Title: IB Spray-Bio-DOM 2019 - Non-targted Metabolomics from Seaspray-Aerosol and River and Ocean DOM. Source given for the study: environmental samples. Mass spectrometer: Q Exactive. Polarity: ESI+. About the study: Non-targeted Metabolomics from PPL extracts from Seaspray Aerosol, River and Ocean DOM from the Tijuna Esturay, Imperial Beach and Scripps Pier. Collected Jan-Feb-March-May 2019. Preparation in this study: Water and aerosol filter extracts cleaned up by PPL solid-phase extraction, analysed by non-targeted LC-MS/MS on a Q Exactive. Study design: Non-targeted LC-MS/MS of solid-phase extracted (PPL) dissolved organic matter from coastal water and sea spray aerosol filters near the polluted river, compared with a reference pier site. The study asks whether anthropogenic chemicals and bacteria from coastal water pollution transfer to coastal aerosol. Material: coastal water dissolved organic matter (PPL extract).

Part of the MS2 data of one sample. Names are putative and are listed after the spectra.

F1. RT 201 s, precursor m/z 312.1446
80.050 = 0.131 [C5H6N+]
88.039 = 0.116 [C3H6NO2+]
89.060 = 0.093 [C4H9O2+]
94.065 = 0.033
95.086 = 0.174 [C7H11+]
103.075 = 0.031
105.070 = 0.035
117.055 = 0.527 [C5H9O3+]
119.086 = 0.068 [C9H11+]
126.055 = 0.102 [C6H8NO2+]
133.086 = 0.133 [C6H13O3+]
133.101 = 0.101 [C10H13+]
145.101 = 0.042 [C11H13+]
147.117 = 0.040 [C11H15+]
152.071 = 0.093 [C8H10NO2+]
157.101 = 0.050 [C12H13+]
161.081 = 0.045 [C7H13O4+]
161.096 = 0.237 [C11H13O+]
163.076 = 0.032
174.128 = 0.037 [C12H16N+]
175.112 = 0.120 [C12H15O+]
177.091 = 0.031
191.107 = 0.094 [C12H15O2+]
193.123 = 0.223 [C12H17O2+]
198.076 = 0.069 [C9H12NO4+]
202.123 = 0.121 [C13H16NO+]
203.107 = 0.102 [C13H15O2+]
220.134 = 0.209 [C13H18NO2+ (loss of C2H4O4)]
230.118 = 0.067 [C14H16NO2+ (loss of CH6O4)]
248.128 = 0.254 [C14H18NO3+ (loss of CH2O2 + H2O)]
266.139 = 0.899 [C14H20NO4+ (loss of CH2O2)]
267.144 = 0.349
276.124 = 0.032
294.098 = 0.033
294.134 = 0.108 [C15H20NO5+ (loss of H2O)]
312.145 = 1.000 [precursor]
F2. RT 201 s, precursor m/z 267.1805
75.044 = 0.083 [C3H7O2+]
87.044 = 0.041 [C4H7O2+]
89.060 = 0.223 [C4H9O2+]
91.039 = 0.012
97.065 = 0.038
99.081 = 0.028
103.039 = 0.061 [C4H7O3+]
103.075 = 0.076 [C5H11O2+]
113.060 = 0.042 [C6H9O2+]
115.076 = 0.108 [C6H11O2+]
117.055 = 1.000 [C5H9O3+]
121.086 = 0.021
131.070 = 0.024
133.086 = 0.216 [C6H13O3+]
147.102 = 0.022
161.081 = 0.033
173.117 = 0.030
191.128 = 0.032
207.124 = 0.013
F3. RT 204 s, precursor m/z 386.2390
87.044 = 1.000 [C4H7O2+]
89.060 = 0.504 [C4H9O2+]
103.039 = 0.575 [C4H7O3+]
113.060 = 0.166 [C6H9O2+]
117.055 = 0.097 [C5H9O3+]
131.070 = 0.228 [C6H11O3+]
133.086 = 0.459 [C6H13O3+]
147.066 = 0.108 [C6H11O4+]
175.097 = 0.133 [C8H15O4+]
177.113 = 0.108 [C8H17O4+]
201.093 = 0.090
215.108 = 0.091
217.087 = 0.096
231.101 = 0.105
239.149 = 0.093 [C10H23O6+]
243.102 = 0.081
259.096 = 0.116
261.112 = 0.083
277.107 = 0.111
287.092 = 0.134
287.128 = 0.114
304.122 = 0.075
305.102 = 0.272
305.138 = 0.148
315.123 = 0.099
322.131 = 0.077
323.113 = 0.235
333.097 = 0.230
333.134 = 0.212
341.181 = 0.387 [C14H29O9+ (loss of C2H7N)]
350.126 = 0.099
351.108 = 0.461
351.145 = 0.222
368.134 = 0.234
369.115 = 0.244
369.155 = 0.078
F4. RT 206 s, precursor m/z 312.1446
80.050 = 0.097 [C5H6N+]
87.044 = 0.050
88.040 = 0.091 [C3H6NO2+]
89.060 = 0.091
95.086 = 0.142 [C7H11+]
101.060 = 0.061
105.070 = 0.041 [C8H9+]
119.086 = 0.067 [C9H11+]
126.055 = 0.083 [C6H8NO2+]
133.086 = 0.083
133.101 = 0.089 [C10H13+]
145.086 = 0.134
152.071 = 0.110 [C8H10NO2+]
157.101 = 0.057 [C12H13+]
161.096 = 0.219 [C11H13O+]
175.112 = 0.100 [C12H15O+]
191.107 = 0.076 [C12H15O2+]
192.101 = 0.042 [C11H14NO2+]
193.123 = 0.157 [C12H17O2+]
198.076 = 0.091 [C9H12NO4+]
202.123 = 0.126 [C13H16NO+]
203.107 = 0.104 [C13H15O2+]
220.099 = 0.046
220.133 = 0.194 [C13H18NO2+ (loss of C2H4O4)]
230.118 = 0.088 [C14H16NO2+ (loss of CH6O4)]
248.091 = 0.048
248.128 = 0.312 [C14H18NO3+ (loss of CH2O2 + H2O)]
266.106 = 0.044
266.139 = 0.780 [C14H20NO4+ (loss of CH2O2)]
276.088 = 0.041
276.124 = 0.098 [C15H18NO4+ (loss of 2 H2O)]
294.098 = 0.124
294.134 = 0.227 [C15H20NO5+ (loss of H2O)]
295.124 = 0.042
295.176 = 0.094
312.145 = 1.000 [precursor]
F5. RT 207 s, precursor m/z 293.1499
75.044 = 0.033 [C3H7O2+]
105.070 = 0.024 [C8H9+]
107.086 = 0.019
119.086 = 0.018
124.076 = 0.034 [C7H10NO+]
130.086 = 0.046 [C6H12NO2+]
133.102 = 0.019
136.076 = 0.034 [C8H10NO+]
138.055 = 0.024 [C7H8NO2+]
138.091 = 0.034 [C8H12NO+]
150.091 = 0.030 [C9H12NO+]
159.117 = 0.022 [C12H15+]
162.091 = 0.048 [C10H12NO+]
173.096 = 0.022 [C12H13O+]
187.074 = 0.020
187.112 = 0.026 [C13H15O+]
201.088 = 0.021 [C8H13N2O4+ (loss of C7H8)]
202.124 = 0.019
205.098 = 0.030 [C11H13N2O2+ (loss of C4H8O2)]
229.137 = 0.042
230.118 = 0.030 [C14H16NO2+ (loss of CH5NO2)]
231.150 = 0.021 [C14H19N2O+ (loss of CH2O3)]
233.129 = 0.150 [C13H17N2O2+ (loss of C2H4O2)]
234.113 = 0.060 [C13H16NO3+ (loss of C2H5NO)]
243.113 = 0.039 [C14H15N2O2+ (loss of CH6O2)]
247.098 = 0.022
247.144 = 0.089 [C14H19N2O2+ (loss of CH2O2)]
248.128 = 0.030 [C14H18NO3+ (loss of CH3NO)]
249.161 = 0.030 [C14H21N2O2+ (loss of CO2)]
257.127 = 0.028
258.113 = 0.048 [C15H16NO3+ (loss of H2O + NH3)]
261.124 = 0.141 [C14H17N2O3+ (loss of CH4O)]
275.102 = 0.052
275.139 = 0.472 [C15H19N2O3+ (loss of H2O)]
276.124 = 0.081 [C15H18NO4+ (loss of NH3)]
293.151 = 1.000 [precursor]
F6. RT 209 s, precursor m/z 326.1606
87.044 = 0.055 [C4H7O2+]
88.040 = 0.178 [C3H6NO2+]
94.065 = 0.086 [C6H8N+]
95.086 = 0.113 [C7H11+]
103.039 = 0.079 [C4H7O3+]
103.075 = 0.045 [C5H11O2+]
117.055 = 0.261 [C5H9O3+]
119.086 = 0.046 [C9H11+]
126.055 = 0.070 [C6H8NO2+]
140.071 = 0.084 [C7H10NO2+]
166.086 = 0.056 [C9H12NO2+]
173.096 = 0.048 [C12H13O+]
186.077 = 0.050 [C8H12NO4+]
191.107 = 0.056 [C12H15O2+]
216.139 = 0.066 [C14H18NO+]
220.097 = 0.055 [C12H14NO3+]
223.118 = 0.054 [C9H19O6+]
234.113 = 0.072 [C13H16NO3+ (loss of C3H8O3)]
234.149 = 0.071 [C14H20NO2+ (loss of C2H4O4)]
248.092 = 0.056 [C13H14NO4+ (loss of C3H10O2)]
258.134 = 0.056 [C12H20NO5+ (loss of C4H4O)]
262.109 = 0.119
262.144 = 0.076 [C15H20NO3+ (loss of CH2O2 + H2O)]
266.102 = 0.048
280.120 = 0.121
280.155 = 0.815 [C15H22NO4+ (loss of CH2O2)]
281.123 = 0.049
290.104 = 0.092
290.141 = 0.074
291.124 = 0.063
294.098 = 0.063
308.114 = 0.252
308.150 = 0.140 [C16H22NO5+ (loss of H2O)]
308.186 = 0.091
309.141 = 0.138
326.161 = 1.000 [precursor]
F7. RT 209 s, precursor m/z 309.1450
97.065 = 0.035 [C6H9O+]
105.070 = 0.036 [C8H9+]
109.065 = 0.044 [C7H9O+]
119.086 = 0.041 [C9H11+]
124.076 = 0.051 [C7H10NO+]
135.081 = 0.036 [C9H11O+]
147.092 = 0.058 [C9H11N2+]
157.101 = 0.036 [C12H13+]
159.080 = 0.044 [C11H11O+]
159.117 = 0.036 [C12H15+]
161.096 = 0.044 [C11H13O+]
173.096 = 0.044 [C12H13O+]
175.110 = 0.036
189.090 = 0.044
192.139 = 0.037 [C12H18NO+]
199.112 = 0.043 [C14H15O+]
203.105 = 0.052
217.087 = 0.041 [C13H13O3+ (loss of C2H8N2O2)]
217.123 = 0.045 [C14H17O2+ (loss of CH4N2O3)]
227.106 = 0.039
236.129 = 0.034 [C13H18NO3+ (loss of C2H3NO2)]
245.119 = 0.074
246.113 = 0.070 [C14H16NO3+ (loss of CH5NO2)]
249.124 = 0.040 [C13H17N2O3+ (loss of C2H4O2)]
263.091 = 0.038 [C14H15O5+ (loss of CH6N2)]
263.138 = 0.095
264.124 = 0.205 [C14H18NO4+ (loss of CH3NO)]
273.085 = 0.037
273.117 = 0.060
274.108 = 0.042 [C15H16NO4+ (loss of H2O + NH3)]
277.119 = 0.127 [C14H17N2O4+ (loss of CH4O)]
291.097 = 0.103
291.134 = 0.408 [C15H19N2O4+ (loss of H2O)]
291.171 = 0.055
292.118 = 0.143 [C15H18NO5+ (loss of NH3)]
309.145 = 1.000 [precursor]
F8. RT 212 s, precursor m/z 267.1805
75.044 = 0.128 [C3H7O2+]
81.070 = 0.117 [C6H9+]
87.044 = 0.101 [C4H7O2+]
89.060 = 1.000 [C4H9O2+]
93.070 = 0.033
97.065 = 0.039
99.081 = 0.456 [C6H11O+]
105.070 = 0.029
107.070 = 0.045 [C4H11O3+]
109.065 = 0.027
115.075 = 0.054 [C6H11O2+]
117.055 = 0.094 [C5H9O3+]
117.091 = 0.063 [C6H13O2+]
119.086 = 0.038
123.081 = 0.028
133.086 = 0.916 [C6H13O3+]
137.060 = 0.029
145.101 = 0.029
147.081 = 0.031
151.097 = 0.274 [C6H15O4+]
157.101 = 0.028
161.096 = 0.051
165.091 = 0.028
175.112 = 0.044
179.119 = 0.053
189.090 = 0.040
203.106 = 0.051
205.170 = 0.043
221.078 = 0.028
221.129 = 0.062
222.113 = 0.055
231.099 = 0.034
235.110 = 0.044
249.124 = 0.103
249.167 = 0.088
250.108 = 0.068
F9. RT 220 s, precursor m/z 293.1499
84.081 = 0.024 [C5H10N+]
95.049 = 0.022 [C6H7O+]
99.044 = 0.049 [C5H7O2+]
105.070 = 0.021 [C8H9+]
119.086 = 0.022 [C9H11+]
134.080 = 0.033
136.076 = 0.030 [C8H10NO+]
138.091 = 0.034 [C8H12NO+]
145.101 = 0.025 [C11H13+]
152.071 = 0.030 [C8H10NO2+]
159.081 = 0.025 [C11H11O+]
159.117 = 0.029 [C12H15+]
173.096 = 0.026 [C12H13O+]
175.111 = 0.026 [C12H15O+]
176.107 = 0.025 [C11H14NO+]
187.111 = 0.028 [C13H15O+]
188.107 = 0.022 [C12H14NO+]
201.089 = 0.027
202.123 = 0.021 [C13H16NO+ (loss of C2H5NO3)]
204.140 = 0.021
220.098 = 0.022 [C12H14NO3+ (loss of C3H7NO)]
229.087 = 0.021 [C14H13O3+ (loss of CH8N2O)]
229.123 = 0.033
230.118 = 0.028 [C14H16NO2+ (loss of CH5NO2)]
232.134 = 0.022 [C14H18NO2+ (loss of CH3NO2)]
233.129 = 0.024 [C13H17N2O2+ (loss of C2H4O2)]
243.113 = 0.036 [C14H15N2O2+ (loss of CH6O2)]
247.106 = 0.033
247.144 = 0.055 [C14H19N2O2+ (loss of CH2O2)]
248.129 = 0.120 [C14H18NO3+ (loss of CH3NO)]
261.124 = 0.109 [C14H17N2O3+ (loss of CH4O)]
265.155 = 0.031 [C14H21N2O3+ (loss of CO)]
275.102 = 0.073
275.139 = 0.264 [C15H19N2O3+ (loss of H2O)]
276.124 = 0.058 [C15H18NO4+ (loss of NH3)]
293.151 = 1.000 [precursor]
F10. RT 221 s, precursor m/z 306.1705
86.060 = 0.012 [C4H8NO+]
95.049 = 0.014 [C6H7O+]
96.081 = 0.090 [C6H10N+]
107.086 = 0.008 [C8H11+]
109.065 = 0.008 [C7H9O+]
114.092 = 0.008 [C6H12NO+]
119.086 = 0.015 [C9H11+]
143.086 = 0.012 [C11H11+]
173.060 = 0.015 [C11H9O2+]
177.091 = 0.018 [C11H13O2+]
179.071 = 0.009 [C10H11O3+]
191.070 = 0.011 [C11H11O3+]
193.087 = 0.008 [C11H13O3+]
205.086 = 0.025 [C12H13O3+]
207.102 = 0.011 [C12H15O3+ (loss of C5H9NO)]
214.087 = 0.020
221.081 = 0.008 [C12H13O4+ (loss of C5H11N)]
228.103 = 0.012 [C14H14NO2+ (loss of C3H10O2)]
228.139 = 0.059 [C15H18NO+ (loss of C2H6O3)]
246.149 = 0.008 [C15H20NO2+ (loss of C2H4O2)]
253.108 = 0.025
256.134 = 0.082 [C16H18NO2+ (loss of CH6O2)]
260.131 = 0.010
260.165 = 0.040 [C16H22NO2+ (loss of CH2O2)]
262.181 = 0.014 [C16H24NO2+ (loss of CO2)]
270.150 = 0.013 [C17H20NO2+ (loss of 2 H2O)]
271.118 = 0.023
274.036 = 0.022
274.109 = 0.055
274.144 = 0.151 [C16H20NO3+ (loss of CH4O)]
288.089 = 0.016
288.126 = 0.029
288.160 = 0.132 [C17H22NO3+ (loss of H2O)]
288.196 = 0.023
289.124 = 0.010
306.171 = 1.000 [precursor]
F11. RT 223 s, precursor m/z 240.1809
89.060 = 0.036
103.076 = 1.000 [C5H11O2+ (piece *CCOCCOC)]
133.086 = 0.026
147.102 = 0.192 [C7H15O3+ (piece *CCOCCOCCOC)]
151.039 = 0.018
180.065 = 0.010
194.081 = 0.011
194.117 = 0.010
208.061 = 0.011
222.076 = 0.017
222.111 = 0.017
222.147 = 0.012
223.154 = 0.126 [C10H23O5+ (loss of NH3)]
F12. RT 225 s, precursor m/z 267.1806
75.044 = 0.017
79.054 = 0.042 [C6H7+]
81.070 = 0.495 [C6H9+]
83.086 = 0.107 [C6H11+]
85.065 = 0.011
87.044 = 0.313 [C4H7O2+]
87.081 = 0.017
89.060 = 0.431 [C4H9O2+]
95.086 = 0.014
99.081 = 1.000 [C6H11O+]
101.060 = 0.021
107.070 = 0.145 [C4H11O3+]
107.086 = 0.023
117.055 = 0.020
117.091 = 0.012
119.071 = 0.016
131.107 = 0.094 [C7H15O2+]
133.086 = 0.025
138.091 = 0.027
143.107 = 0.762 [C8H15O2+]
149.024 = 0.015
161.098 = 0.014
161.117 = 0.097 [C8H17O3+]
175.133 = 0.015
180.102 = 0.012
187.133 = 0.129 [C10H19O3+ (loss of C2H8O3)]
203.106 = 0.015
204.139 = 0.062
205.145 = 0.044 [C10H21O4+ (loss of C2H6O2)]
208.133 = 0.013
222.113 = 0.013
249.126 = 0.017
249.167 = 0.069
250.108 = 0.020
250.145 = 0.012
267.180 = 0.271 [precursor]
F13. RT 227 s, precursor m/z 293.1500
99.044 = 0.037 [C5H7O2+]
105.070 = 0.030 [C8H9+]
107.086 = 0.029 [C8H11+]
109.065 = 0.032 [C7H9O+]
119.086 = 0.038 [C9H11+]
123.080 = 0.037 [C8H11O+]
124.076 = 0.062 [C7H10NO+]
131.086 = 0.028 [C10H11+]
145.101 = 0.035 [C11H13+]
152.071 = 0.035 [C8H10NO2+]
159.080 = 0.030 [C11H11O+]
159.117 = 0.034 [C12H15+]
161.096 = 0.032 [C11H13O+]
165.091 = 0.029 [C10H13O2+]
173.096 = 0.030 [C12H13O+]
174.091 = 0.039 [C11H12NO+]
176.107 = 0.059 [C11H14NO+]
187.112 = 0.045 [C13H15O+]
201.090 = 0.035
202.123 = 0.122 [C13H16NO+ (loss of C2H5NO3)]
204.139 = 0.150 [C13H18NO+ (loss of C2H3NO3)]
220.134 = 0.033 [C13H18NO2+ (loss of C2H3NO2)]
229.121 = 0.043
230.118 = 0.065 [C14H16NO2+ (loss of CH5NO2)]
233.129 = 0.028 [C13H17N2O2+ (loss of C2H4O2)]
243.114 = 0.049 [C14H15N2O2+ (loss of CH6O2)]
247.098 = 0.032
247.144 = 0.091 [C14H19N2O2+ (loss of CH2O2)]
248.129 = 0.337 [C14H18NO3+ (loss of CH3NO)]
249.161 = 0.042 [C14H21N2O2+ (loss of CO2)]
258.113 = 0.037 [C15H16NO3+ (loss of H2O + NH3)]
261.124 = 0.264 [C14H17N2O3+ (loss of CH4O)]
275.101 = 0.051
275.139 = 0.224 [C15H19N2O3+ (loss of H2O)]
276.123 = 0.167 [C15H18NO4+ (loss of NH3)]
293.151 = 1.000 [precursor]
F14. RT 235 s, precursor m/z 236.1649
81.070 = 0.007
86.097 = 0.193 [C5H12N+]
87.100 = 0.102
91.054 = 0.010 [C7H7+]
94.065 = 0.007
95.086 = 0.011 [C7H11+]
96.081 = 0.015 [C6H10N+]
105.070 = 0.023 [C8H9+]
107.086 = 0.010 [C8H11+]
114.092 = 0.033 [C6H12NO+]
119.086 = 0.070 [C9H11+]
122.096 = 0.007
133.101 = 0.007
134.096 = 0.008
140.107 = 0.008
150.091 = 0.011 [C9H12NO+ (loss of C5H10O)]
152.107 = 0.015 [C9H14NO+ (loss of C5H8O)]
162.090 = 0.012
176.071 = 0.012
176.106 = 0.018 [C11H14NO+ (loss of C3H8O)]
176.143 = 0.007
190.086 = 0.020
190.123 = 0.059 [C12H16NO+ (loss of C2H6O)]
190.158 = 0.012 [C13H20N+ (loss of CH2O2)]
194.155 = 0.010 [C12H20NO+ (loss of C2H2O)]
200.143 = 0.007
204.066 = 0.010
204.102 = 0.034
204.121 = 0.030
208.096 = 0.009
208.169 = 0.010 [C13H22NO+ (loss of CO)]
218.083 = 0.032
218.119 = 0.071
218.154 = 0.224 [C14H20NO+ (loss of H2O)]
222.040 = 0.011
236.165 = 1.000 [precursor]
F15. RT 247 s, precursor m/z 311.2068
79.054 = 0.030
81.070 = 0.317 [C6H9+]
83.086 = 0.065 [C6H11+]
87.044 = 0.324 [C4H7O2+]
87.081 = 0.012
89.060 = 0.890 [C4H9O2+]
99.081 = 1.000 [C6H11O+]
103.075 = 0.047 [C5H11O2+]
107.070 = 0.194 [C4H11O3+]
117.091 = 0.012
119.070 = 0.015
125.096 = 0.011
131.107 = 0.028
133.086 = 0.326 [C6H13O3+]
138.092 = 0.013
143.107 = 0.241 [C8H15O2+]
147.102 = 0.012
151.097 = 0.099 [C6H15O4+]
161.117 = 0.034
173.096 = 0.012
175.133 = 0.022
187.133 = 0.284
205.085 = 0.012
205.143 = 0.057 [C10H21O4+]
219.101 = 0.012
229.123 = 0.013
231.159 = 0.018
247.096 = 0.018
247.133 = 0.012
249.170 = 0.032
275.128 = 0.012
293.106 = 0.013
293.145 = 0.022
293.196 = 0.054 [C14H29O6+ (loss of H2O)]
294.133 = 0.013
311.206 = 0.269 [precursor]
F16. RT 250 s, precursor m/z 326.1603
80.050 = 0.256 [C5H6N+]
88.040 = 0.068 [C3H6NO2+]
89.060 = 0.071
95.086 = 0.158 [C7H11+]
119.086 = 0.083 [C9H11+]
133.101 = 0.150 [C10H13+]
140.071 = 0.156 [C7H10NO2+]
145.101 = 0.069 [C11H13+]
147.116 = 0.092 [C11H15+]
157.101 = 0.057 [C12H13+]
161.096 = 0.165 [C11H13O+]
166.086 = 0.177 [C9H12NO2+]
173.096 = 0.049 [C12H13O+]
174.128 = 0.080 [C12H16N+]
175.112 = 0.181 [C12H15O+]
177.091 = 0.054 [C11H13O2+]
202.123 = 0.157 [C13H16NO+]
203.107 = 0.135 [C13H15O2+]
205.123 = 0.080 [C13H17O2+]
206.118 = 0.055 [C12H16NO2+]
207.139 = 0.171 [C13H19O2+]
220.097 = 0.049
220.133 = 0.106 [C13H18NO2+]
230.118 = 0.081 [C14H16NO2+ (loss of C2H8O4)]
234.149 = 0.097 [C14H20NO2+ (loss of C2H4O4)]
248.128 = 0.118 [C14H18NO3+ (loss of C2H6O3)]
262.144 = 0.170 [C15H20NO3+ (loss of CH2O2 + H2O)]
280.123 = 0.049
280.155 = 1.000 [C15H22NO4+ (loss of CH2O2)]
290.103 = 0.055
291.124 = 0.049
294.135 = 0.051
308.114 = 0.145
308.151 = 0.109 [C16H22NO5+ (loss of H2O)]
309.136 = 0.055
326.161 = 0.959 [precursor]
F17. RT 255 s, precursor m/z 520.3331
87.044 = 0.090 [C4H7O2+]
89.060 = 1.000 [C4H9O2+ (piece *CCOCCO)]
117.091 = 0.014
131.070 = 0.036 [C6H11O3+]
133.086 = 0.701 [C6H13O3+ (piece *CCOCCOCCO)]
175.097 = 0.023 [C8H15O4+]
177.112 = 0.208 [C8H17O4+ (piece *CCOCCOCCOCCO)]
221.139 = 0.039 [C10H21O5+ (piece *CCOCCOCCOCCOCCO)]
265.165 = 0.011
283.175 = 0.015
459.280 = 0.013
503.307 = 0.111 [C22H47O12+ (loss of NH3)]
F18. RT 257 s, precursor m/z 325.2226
75.044 = 0.938 [C3H7O2+]
81.070 = 0.089 [C6H9+]
85.065 = 0.139 [C5H9O+]
91.039 = 0.102 [C3H7O3+]
97.065 = 0.321 [C6H9O+]
99.081 = 0.310 [C6H11O+]
109.065 = 0.081 [C7H9O+]
113.060 = 0.315 [C6H9O2+]
114.092 = 0.623
115.076 = 0.828 [C6H11O2+]
117.091 = 0.178 [C6H13O2+]
127.076 = 0.108 [C7H11O2+]
131.118 = 0.585
133.086 = 1.000 [C6H13O3+]
145.101 = 0.061 [C11H13+]
173.096 = 0.078 [C12H13O+]
173.118 = 0.385 [C9H17O3+]
187.112 = 0.065
191.107 = 0.066
191.128 = 0.363 [C9H19O4+]
199.181 = 0.090
201.091 = 0.083
215.107 = 0.083
219.101 = 0.073
233.116 = 0.076
243.102 = 0.074
249.170 = 0.073 [C12H25O5+ (loss of C3H8O2)]
257.187 = 0.163
261.113 = 0.144
267.181 = 0.064 [C12H27O6+ (loss of C3H6O)]
279.124 = 0.080
289.109 = 0.090
289.153 = 0.121
307.123 = 0.174
307.161 = 0.098
325.220 = 0.293 [precursor]

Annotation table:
F1 (312.1446): Ion C15H22NO6+, likely [M+H]+ of C15H21NO6; structure open.
Structure candidates for C15H21NO6 [M+H]+, most likely first: Domoic acid, CC(=CC=CC(C)C(=O)O)C1CNC(C(=O)O)C1CC(=O)O (0.11); other (0.89)
F2 (267.1805): Ion C12H27O6+, likely [M+H]+ of C12H26O6; structure open.
Structure candidates for C12H26O6 [M+H]+, most likely first: 1-[2,3-bis(2-hydroxypropoxy)propoxy]propan-2-ol, CC(O)COCC(COCC(C)O)OCC(C)O (0.07); 3-[2,3-bis(3-hydroxypropoxy)propoxy]propan-1-ol, OCCCOCC(COCCCO)OCCCO (0.07); other (0.86)
F3 (386.2390): Ion C16H36NO9+, likely [M+NH4]+ of C16H32O9; structure open.
F4 (312.1446): Formula C15H21NO6, ion [M+H]+. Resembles 3-Pyrrolidineacetic acid, 2-carboxy-4-[(1Z,3E,5R)-5-carboxy-1-methyl-1,3-hexadien-1-yl]-, (2S,3S,4S)- (CC(=CC=CC(C)C(=O)O)C1CNC(C(=O)O)C1CC(=O)O) but not peak for peak; possibly an isomer.
F5 (293.1499): Ion formula C15H21N2O4+; adduct and structure open.
F6 (326.1606): Ion C16H24NO6+, likely [M+H]+ of C16H23NO6; structure open.
F7 (309.1450): Ion formula C15H21N2O5+; adduct and structure open.
F8 (267.1805): Ion formula C12H27O6+; adduct and structure open.
F9 (293.1499): Ion C15H21N2O4+, likely [M+H]+ of C15H20N2O4; structure open.
Structure candidates for C15H20N2O4 [M+H]+, most likely first: Bripiodionen, CC(C)C1OC(=C2C(=O)C(CC(N)=O)N=C2O)C=CC1C (0.06); Epiderstatin, CC1CC(C)C(O)=NC1=CC(=O)CC1CC(=O)N=C(O)C1 (0.05); other (0.89)
F10 (306.1705): Ion C17H24NO4+, likely [M+H]+ of C17H23NO4; structure open.
F11 (240.1809): Tetraglyme, COCCOCCOCCOCCOC; C10H22O5, [M+NH4]+. No standard was run. Likely class: Organooxygen compounds.
Structure candidates for C10H22O5 [M+NH4]+, most likely first: Tetraglyme, COCCOCCOCCOCCOC (0.97); other (0.03)
F12 (267.1806): Ion formula C12H27O6+; adduct and structure open.
F13 (293.1500): Ion formula C15H21N2O4+; adduct and structure open.
F14 (236.1649): Ion formula C14H22NO2+; adduct and structure open.
F15 (311.2068): Ion C14H31O7+, likely [M+H]+ of C14H30O7; structure open.
F16 (326.1603): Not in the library, but it fragments like 3-Pyrrolidineacetic acid, 2-carboxy-4-[(1Z,3E,5R)-5-carboxy-1-methyl-1,3-hexadien-1-yl]-, (2S,3S,4S)- (CC(=CC=CC(C)C(=O)O)C1CNC(C(=O)O)C1CC(=O)O) offset by +14.0157 = +CH2. (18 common, 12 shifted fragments) That gives C16H23NO6 ([M+H]+). Likely change: one more CH2 (methylated form or homolog). The scaffold is a hypothesis.
F17 (520.3331): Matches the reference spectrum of undecaethylene glycol. Formula C22H46O12, ion [M+NH4]+, structure OCCOCCOCCOCCOCCOCCOCCOCCOCCOCCOCCO.
F18 (325.2226): Ion C15H33O7+, likely [M+H]+ of C15H32O7; structure open.
Structure candidates for C15H32O7 [M+H]+, most likely first: CC(O)COCC(COCC(C)OCC(C)O)OCC(C)O (0.10); other (0.90)
